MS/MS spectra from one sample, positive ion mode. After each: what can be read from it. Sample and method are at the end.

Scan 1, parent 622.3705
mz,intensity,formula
141.0558,2,
184.0733,24,
215.0943,1,
395.3102,1,
481.3510,100,C28H49O6+
562.3493,2,
604.3566,2,
620.3839,1,
Call: The ion is C30H57NO10P+. Class: Glycerophospholipids. Confidence 0.99. Retention 2.8 min.

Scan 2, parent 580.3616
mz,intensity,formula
99.0460,1,
151.1590,1,
184.0740,11,
267.2715,1,
310.3066,1,
341.3065,3,
395.3134,4,
439.3397,93,C26H47O5+
520.2480,2,
520.2714,2,
562.3505,9,C28H53NO8P+ (loss of H2O)
580.3570,100,C28H55NO9P+ (precursor)
Call: The ion is C28H55NO9P+. Class: Glycerophospholipids. Confidence 0.99. Retention 2.8 min.

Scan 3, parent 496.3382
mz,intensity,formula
104.1090,3,
124.9963,1,
133.0872,1,
184.0723,10,
258.1132,1,
283.1624,1,
283.1838,2,
313.2701,1,
324.3163,2,
324.3340,1,
355.3198,29,C22H43O3+
435.2856,4,C22H44O6P+ (loss of C2H7NO)
478.2900,1,
478.3270,14,C24H49NO6P+ (loss of H2O)
478.3635,1,
479.3988,2,
496.3380,100,C24H51NO7P+ (precursor)
Call: The ion is C24H51NO7P+. Class: Glycerophospholipids. Confidence 1.00. Retention 2.9 min.

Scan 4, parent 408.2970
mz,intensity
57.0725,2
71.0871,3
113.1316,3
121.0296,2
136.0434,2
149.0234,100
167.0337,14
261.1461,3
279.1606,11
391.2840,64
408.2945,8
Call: Unassigned. Retention 3.4 min.

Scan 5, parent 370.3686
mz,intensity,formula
71.0857,1,
88.1139,2,
100.1126,2,
147.1176,1,
173.1315,3,
208.1803,2,
287.1498,1,
293.2883,1,
310.3172,3,
311.2937,97,C20H39O2+ (loss of C3H9N)
324.3213,2,
352.3218,3,
353.2099,2,
353.2928,1,
353.3407,7,C23H45O2+ (loss of NH3)
370.3670,100,C23H48NO2+ (precursor)
Call: The ion is C23H48NO2+. Confidence 1.00. Retention 3.7 min.

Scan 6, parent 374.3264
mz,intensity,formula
57.0730,4,
69.0722,2,
127.1110,1,
145.1215,3,
213.1848,100,C13H25O2+
357.3001,19,C21H41O4+ (loss of NH3)
374.3264,17,C21H44NO4+ (precursor)
Call: Ion C21H44NO4+, likely [M+NH4]+ of C21H40O4; structure open. Class: Fatty Acyls. Confidence 0.92. Retention 3.7 min.
Candidates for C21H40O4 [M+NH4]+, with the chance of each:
  CCCCC(CC)C(=O)OCC(C)(C)COC(=O)C(CC)CCCC (41%)
  5-(2-ethylhexanoyloxy)pentyl 2-ethylhexanoate, CCCCC(CC)C(=O)OCCCCCOC(=O)C(CC)CCCC (12%)
  [4-(2-ethylhexanoyloxy)-3-methylbutyl] 2-ethylhexanoate, CCCCC(CC)C(=O)OCCC(C)COC(=O)C(CC)CCCC (5%)
  1-(2-ethylhexanoyloxy)pentyl 2-ethylhexanoate, CCCCC(OC(=O)C(CC)CCCC)OC(=O)C(CC)CCCC (4%)
  not listed (38%)

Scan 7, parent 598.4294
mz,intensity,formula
405.3726,100,C27H49O2+
413.2746,2,
429.3737,5,C29H49O2+
447.3841,3,
470.3729,5,
471.3787,4,
501.3893,3,
509.3666,2,
527.3678,3,
545.3812,14,C33H53O6+ (loss of 2 H2O + NH3)
580.4437,1,
581.3997,8,
598.4275,35,C33H60NO8+ (precursor)
Call: Ion C33H60NO8+, likely [M+NH4]+ of C33H56O8; structure open. Confidence 0.95. Retention 3.7 min.
Candidates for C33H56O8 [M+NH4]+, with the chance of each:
  CCCCCCCCCCCCCCCCCCCCCc1cc(O)cc(OC2OC(C(=O)O)C(O)C(O)C2O)c1 (in silico) (21%)
  not listed (79%)

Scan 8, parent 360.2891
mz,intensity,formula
79.0562,4,
81.0715,6,
91.0556,8,
93.0705,9,C7H9+
105.0332,4,C7H5O+
105.0716,5,
107.0853,4,C8H11+
117.0698,7,C9H9+
119.0845,9,C9H11+
121.1001,6,C9H13+
129.0698,5,C10H9+
131.0848,12,C10H11+
133.1016,11,C10H13+
143.0862,6,C11H11+
145.0991,7,
147.0791,4,
147.1165,5,C11H15+
149.1309,4,
157.1019,5,C12H13+
159.1155,8,
161.1335,8,C12H17+
163.0751,19,C10H11O2+
163.1089,4,
163.1505,5,
171.1136,6,
173.1340,4,C13H17+
175.1460,6,
187.1496,8,C14H19+
203.1812,5,C15H23+
213.1639,4,C16H21+
215.1819,6,
269.2300,5,
293.2229,5,
311.2318,7,
343.2658,11,C23H35O2+ (loss of NH3)
360.2900,100,C23H38NO2+ (precursor)
Call: The ion is C23H38NO2+. Confidence 0.97. Retention 3.8 min.

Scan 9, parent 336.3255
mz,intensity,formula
67.0564,2,
69.0727,4,
81.0729,5,
83.0888,4,
91.0586,2,
93.0692,1,
95.0856,4,C7H11+
97.0640,2,C6H9O+
100.1145,1,
105.0708,2,
107.0853,2,
109.1026,6,
111.0834,3,
114.0910,2,C6H12NO+
121.1014,2,C9H13+
123.1168,4,C9H15+
125.0995,3,
135.1176,3,C10H15+
142.1293,2,
147.1191,3,
149.1282,2,
161.1333,2,C12H17+
163.1487,2,
191.1767,1,
203.1710,2,
207.1738,2,
219.2036,1,
226.2153,2,C14H28NO+
233.2188,2,
235.2421,2,
240.2247,2,
249.2211,1,
301.2914,12,C22H37+ (loss of H2O + NH3)
319.2667,4,
319.3020,44,C22H39O+ (loss of NH3)
336.3286,100,C22H42NO+ (precursor)
Call: The ion is C22H42NO+. Confidence 0.97. Retention 3.8 min.

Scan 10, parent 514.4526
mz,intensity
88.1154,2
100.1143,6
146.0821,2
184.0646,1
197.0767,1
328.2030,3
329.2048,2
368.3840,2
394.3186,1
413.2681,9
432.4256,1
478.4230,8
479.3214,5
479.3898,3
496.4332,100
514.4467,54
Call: Unknown. Retention 4.2 min.

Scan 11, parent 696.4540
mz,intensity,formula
79.0567,1,
143.0797,1,
155.0819,2,
171.1167,6,C13H15+
171.1315,1,
231.1347,1,
305.1718,16,
305.2003,3,
307.2713,2,
307.3018,3,C21H39O+
313.2715,1,C19H37O3+
385.1488,1,
391.2975,1,C21H44O4P+
392.2900,9,C20H43NO4P+
555.4409,9,C36H59O4+
555.4684,2,
581.5341,2,
634.4002,4,
661.5223,2,
696.4527,100,C38H67NO8P+ (precursor)
Call: PE 33:5, C38H66NO8P, [M+H]+; phosphatidylethanolamine by its class-specific fragments. Retention 4.2 min.

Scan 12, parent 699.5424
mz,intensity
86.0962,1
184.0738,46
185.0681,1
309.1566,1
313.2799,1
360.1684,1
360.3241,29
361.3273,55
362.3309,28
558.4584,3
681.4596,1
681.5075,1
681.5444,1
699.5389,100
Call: Lipid: SM 34:3;O2 (C39H75N2O6P, [M+H]+). Sum composition; the individual chains are not resolved. Retention 4.5 min.

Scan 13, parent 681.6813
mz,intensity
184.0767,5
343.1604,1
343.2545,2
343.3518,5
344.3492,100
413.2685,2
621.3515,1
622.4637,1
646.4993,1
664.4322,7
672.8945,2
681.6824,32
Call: Unknown. Retention 4.6 min.

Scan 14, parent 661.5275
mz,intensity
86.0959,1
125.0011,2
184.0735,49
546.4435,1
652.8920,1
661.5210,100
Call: Lipid: SM 31:1;O2 (C36H73N2O6P, [M+H]+). Sum composition; the individual chains are not resolved. Retention 4.8 min.

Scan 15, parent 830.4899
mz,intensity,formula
184.0730,37,
207.9965,18,
623.5041,10,
645.4812,28,
646.4863,3,
647.5036,13,
673.4232,3,
743.4526,15,
771.4133,3,
771.4912,46,C43H73NaO8P+ (loss of CHNO2)
795.5670,4,
812.5145,9,
812.5797,17,
813.5400,3,
822.5401,4,
827.9058,7,
830.4828,100,
Call: Ion C44H74NNaO10P+, likely [M+Na]+ of C44H74NO10P; structure open. Class: Glycerophospholipids. Confidence 0.90. Retention 5.1 min.

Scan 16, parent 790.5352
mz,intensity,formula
125.0009,3,
184.0735,93,
211.1506,3,
337.2719,6,C21H37O3+
339.2906,4,
341.3031,7,C21H41O3+
365.2443,2,
383.2620,4,
385.2712,3,
401.2577,3,
478.3320,3,
496.3375,25,
601.5077,8,
601.5280,7,
605.5376,4,
649.5142,100,
649.5680,4,
703.5549,4,
731.5027,3,
732.5547,4,
737.5015,3,
755.4994,3,
756.5438,6,
772.5040,5,
772.5434,16,
772.5882,4,
772.6238,9,
788.0192,6,
790.5242,95,
Call: Level 4: C45H77NO8P+. Retention 5.2 min.

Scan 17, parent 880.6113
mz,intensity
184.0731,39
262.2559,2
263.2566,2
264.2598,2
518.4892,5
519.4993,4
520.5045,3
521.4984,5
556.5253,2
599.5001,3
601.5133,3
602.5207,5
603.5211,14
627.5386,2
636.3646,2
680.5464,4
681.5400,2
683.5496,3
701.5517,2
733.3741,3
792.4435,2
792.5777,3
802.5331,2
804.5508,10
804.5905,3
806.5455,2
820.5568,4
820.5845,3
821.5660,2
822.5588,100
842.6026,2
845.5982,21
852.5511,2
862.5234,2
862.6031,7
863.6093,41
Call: Unassigned. Retention 5.2 min.

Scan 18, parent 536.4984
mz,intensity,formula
250.2547,5,C17H32N+
256.2646,2,
262.2535,73,C18H32N+
280.2621,10,C18H34NO+
488.4764,4,
500.4807,11,C34H62NO+ (loss of 2 H2O)
518.4913,100,C34H64NO2+ (loss of H2O)
536.5016,23,C34H66NO3+ (precursor)
Call: The ion is C34H66NO3+. Confidence 1.00. Retention 5.2 min.

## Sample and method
Source: Mus musculus
Study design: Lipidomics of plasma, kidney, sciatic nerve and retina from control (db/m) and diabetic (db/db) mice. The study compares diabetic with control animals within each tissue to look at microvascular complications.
Sample: health: control; genotype: db/m; material: kidney; enos background: +/+
Title: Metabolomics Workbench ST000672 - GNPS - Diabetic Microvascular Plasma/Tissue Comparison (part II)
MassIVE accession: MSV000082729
